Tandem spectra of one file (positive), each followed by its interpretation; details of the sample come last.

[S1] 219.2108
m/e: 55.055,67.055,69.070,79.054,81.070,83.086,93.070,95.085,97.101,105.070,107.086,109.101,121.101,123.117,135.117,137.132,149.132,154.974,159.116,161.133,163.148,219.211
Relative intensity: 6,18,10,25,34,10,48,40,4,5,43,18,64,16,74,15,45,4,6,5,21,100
ion: C4H7+ (C12H20 lost),C5H7+ (C11H20 lost),C5H9+ (C11H18 lost),C6H7+ (C10H20 lost),C6H9+ (C10H18 lost),C6H11+ (C10H16 lost),C7H9+ (C9H18 lost),C7H11+ (C9H16 lost),C7H13+ (C9H14 lost),C8H9+ (C8H18 lost),C8H11+ (C8H16 lost),C8H13+ (C8H14 lost),C9H13+ (C7H14 lost),C9H15+ (C7H12 lost),C10H15+ (C6H12 lost),C10H17+ (C6H10 lost),C11H17+ (C5H10 lost),-,-,C12H17+ (C4H10 lost),C12H19+ (C4H8 lost),C16H27+ precursor
ID: Ion formula C16H27+; adduct and structure open. Confidence 1.00. Retention time: 7.2 min.

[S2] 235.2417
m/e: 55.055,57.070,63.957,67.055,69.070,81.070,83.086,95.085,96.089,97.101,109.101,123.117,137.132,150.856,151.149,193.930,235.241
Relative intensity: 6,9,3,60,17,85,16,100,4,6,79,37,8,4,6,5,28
ion: C4H7+ (C13H24 lost),C4H9+ (C13H22 lost),-,C5H7+ (C12H24 lost),C5H9+ (C12H22 lost),C6H9+ (C11H22 lost),C6H11+ (C11H20 lost),C7H11+ (C10H20 lost),-,C7H13+ (C10H18 lost),C8H13+ (C9H18 lost),C9H15+ (C8H16 lost),C10H17+ (C7H14 lost),-,C11H19+ (C6H12 lost),-,C17H31+ precursor
ID: Ion formula C17H31+; adduct and structure open. Confidence 1.00. Retention time: 7.2 min.
Ranked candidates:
- heptadeca-8,10-dien-7-ol, CCCCCCC=CC=CC(O)CCCCCC as [M+H-H2O]+ (0.09)
- heptadeca-9,11-dien-8-ol, CCCCCC=CC=CC(O)CCCCCCC as [M+H-H2O]+ (0.09)
- heptadeca-7,9-dien-6-ol, CCCCCCCC=CC=CC(O)CCCCC as [M+H-H2O]+ (0.09)
- 3Z,6Z,9Z-Heptadecatriene, CCC=CCC=CCC=CCCCCCCC as [M+H]+ (0.08)
- other (0.65)

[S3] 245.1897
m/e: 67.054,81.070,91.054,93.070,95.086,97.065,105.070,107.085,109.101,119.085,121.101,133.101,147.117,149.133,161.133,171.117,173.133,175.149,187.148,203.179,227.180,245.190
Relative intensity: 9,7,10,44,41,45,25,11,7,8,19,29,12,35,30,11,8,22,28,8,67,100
ion: C5H7+ (C12H18O lost),C6H9+ (C11H16O lost),C7H7+ (C10H18O lost),C7H9+ (C10H16O lost),C7H11+ (C10H14O lost),C6H9O+ (C11H16 lost),C8H9+ (C9H16O lost),C8H11+ (C9H14O lost),C8H13+ (C9H12O lost),C9H11+ (C8H14O lost),C9H13+ (C8H12O lost),C10H13+ (C7H12O lost),C11H15+ (C6H10O lost),C11H17+ (C6H8O lost),C12H17+ (C5H8O lost),C13H15+ (C4H10O lost),C13H17+ (C4H8O lost),C13H19+ (C4H6O lost),C14H19+ (C3H6O lost),C15H23+ (C2H2O lost),C17H23+ (H2O lost),C17H25O+ precursor
ID: Ion formula C17H25O+; adduct and structure open. Confidence 1.00. Retention time: 7.3 min.

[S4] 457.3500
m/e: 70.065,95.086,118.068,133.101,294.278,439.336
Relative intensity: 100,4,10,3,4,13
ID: No confident match or formula. Retention time: 7.5 min.

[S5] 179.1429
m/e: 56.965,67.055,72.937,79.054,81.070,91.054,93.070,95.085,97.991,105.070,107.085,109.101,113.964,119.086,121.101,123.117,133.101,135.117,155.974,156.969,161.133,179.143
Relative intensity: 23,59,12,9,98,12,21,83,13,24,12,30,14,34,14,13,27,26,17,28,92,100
ion: -,C5H7+ (C7H12O lost),-,C6H7+ (C6H12O lost),C6H9+ (C6H10O lost),C7H7+ (C5H12O lost),C7H9+ (C5H10O lost),C7H11+ (C5H8O lost),-,C8H9+ (C4H10O lost),C8H11+ (C4H8O lost),C8H13+ (C4H6O lost),-,C9H11+ (C3H8O lost),C9H13+ (C3H6O lost),C9H15+ (C3H4O lost),C10H13+ (C2H6O lost),C10H15+ (C2H4O lost),-,-,C12H17+ (H2O lost),C12H19O+ precursor
ID: Ion formula C12H19O+; adduct and structure open. Confidence 1.00. Retention time: 7.2 min.

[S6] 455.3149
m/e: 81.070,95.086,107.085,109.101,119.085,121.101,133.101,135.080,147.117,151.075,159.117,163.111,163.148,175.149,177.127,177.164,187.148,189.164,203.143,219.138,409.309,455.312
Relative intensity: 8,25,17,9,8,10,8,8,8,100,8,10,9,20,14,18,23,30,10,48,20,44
ion: C6H9+,C7H11+,C8H11+,C8H13+,C9H11+,C9H13+,C10H13+,C9H11O+,C11H15+,C9H11O2+,C12H15+,C11H15O+,C12H19+,C13H19+,C12H17O+,C13H21+,C14H19+,C14H21+,C14H19O+,C14H19O2+,C28H41O2+ (CH2O2 lost),C29H43O4+ precursor
ID: Ion formula C29H43O4+; adduct and structure open. Confidence 0.99. Retention time: 7.3 min.

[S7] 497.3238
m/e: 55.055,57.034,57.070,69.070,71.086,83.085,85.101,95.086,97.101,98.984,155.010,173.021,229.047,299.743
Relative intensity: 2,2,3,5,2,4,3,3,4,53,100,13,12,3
ion: -,-,-,C5H9+,-,C6H11+,-,-,C7H13+,H4O4P+,C3H8O5P+,C3H10O6P+,C6H14O7P+,-
ID: [M+H]+ of LPG O-18:1, C24H49O8P. Confidence 0.95. Retention time: 7.4 min.

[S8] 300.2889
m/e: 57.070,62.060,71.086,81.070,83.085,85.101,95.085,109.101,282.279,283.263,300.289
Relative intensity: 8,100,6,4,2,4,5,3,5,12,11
ion: C4H9+,C2H8NO+,C5H11+,C6H9+,C6H11+,C6H13+,C7H11+,C8H13+ (C10H25NO2 lost),C18H36NO+ (H2O lost),C18H35O2+ (NH3 lost),C18H38NO2+ precursor
ID: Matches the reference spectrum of Palmitoylethanolamide. Formula C18H37NO2, ion [M+H]+, structure CCCCCCCCCCCCCCCC(=O)NCCO. Shorthand NAE 16:0. Chain, branch and double-bond positions are not determined. Compound class: Organic acids and derivatives / Carboximidic acids and derivatives. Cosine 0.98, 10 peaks. Retention time: 7.3 min.

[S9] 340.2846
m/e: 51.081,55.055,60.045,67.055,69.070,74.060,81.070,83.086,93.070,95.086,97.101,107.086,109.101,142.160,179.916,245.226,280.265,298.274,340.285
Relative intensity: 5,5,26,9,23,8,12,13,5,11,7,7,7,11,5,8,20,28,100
ion: -,C4H7+,C2H6NO+,C5H7+,C5H9+,C3H8NO+,C6H9+,C6H11+,C7H9+,C7H11+,C7H13+,C8H11+,C8H13+,C9H20N+ (C11H18O3 lost),-,C18H29+ (C2H9NO3 lost),-,C18H36NO2+ (C2H2O lost),C20H38NO3+ precursor
ID: Ion formula C20H38NO3+; adduct and structure open. Confidence 1.00. Retention time: 7.3 min.

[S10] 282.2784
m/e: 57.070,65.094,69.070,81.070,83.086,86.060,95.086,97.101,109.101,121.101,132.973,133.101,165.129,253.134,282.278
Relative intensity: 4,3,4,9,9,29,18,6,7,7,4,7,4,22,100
ion: C4H9+,-,C5H9+,C6H9+,C6H11+ (C12H25NO lost),C4H8NO+ (C14H28 lost),C7H11+ (C11H25NO lost),C7H13+ (C11H23NO lost),C8H13+ (C10H23NO lost),C9H13+ (C9H23NO lost),-,C10H13+ (C8H23NO lost),-,-,C18H36NO+ precursor
ID: Ion formula C18H36NO+; adduct and structure open. Confidence 1.00. Retention time: 7.5 min.

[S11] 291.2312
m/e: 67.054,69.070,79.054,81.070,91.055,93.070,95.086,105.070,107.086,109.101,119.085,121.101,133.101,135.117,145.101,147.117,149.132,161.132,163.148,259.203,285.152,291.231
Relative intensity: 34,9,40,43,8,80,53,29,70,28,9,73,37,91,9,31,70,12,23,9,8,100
ion: C5H7+,C5H9+,C6H7+,C6H9+,C7H7+,C7H9+ (C12H22O2 lost),C7H11+ (C12H20O2 lost),C8H9+ (C11H22O2 lost),C8H11+ (C11H20O2 lost),C8H13+ (C11H18O2 lost),C9H11+ (C10H20O2 lost),C9H13+ (C10H18O2 lost),C10H13+ (C9H18O2 lost),C10H15+ (C9H16O2 lost),C11H13+ (C8H18O2 lost),C11H15+ (C8H16O2 lost),C11H17+ (C8H14O2 lost),C12H17+ (C7H14O2 lost),C12H19+ (C7H12O2 lost),-,-,C19H31O2+ precursor
ID: Ion formula C19H31O2+; adduct and structure open. Confidence 1.00. Retention time: 7.5 min.

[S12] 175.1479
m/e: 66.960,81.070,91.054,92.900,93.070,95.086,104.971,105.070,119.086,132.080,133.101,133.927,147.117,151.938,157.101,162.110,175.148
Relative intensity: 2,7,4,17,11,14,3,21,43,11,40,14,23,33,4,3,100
ion: -,C6H9+ (C7H10 lost),C7H7+ (C6H12 lost),-,C7H9+ (C6H10 lost),C7H11+ (C6H8 lost),-,C8H9+ (C5H10 lost),C9H11+ (C4H8 lost),-,C10H13+ (C3H6 lost),-,C11H15+ (C2H4 lost),-,-,-,C13H19+ precursor
ID: Ion formula C13H19+; adduct and structure open. Confidence 1.00. Retention time: 7.2 min.

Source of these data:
Source: Mus musculus
MS platform: Q Exactive
Method: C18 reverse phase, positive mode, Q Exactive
Treatment: BBS (control)
Strain: C57BL/6N
Material: stool
Extract: methanol-water (1:1)
Latitude and longitude as deposited: 42.06 N, 87.67 W
Sleep: ad libitum
Time: surgery
Dataset: ONR Primary - Stool
Repository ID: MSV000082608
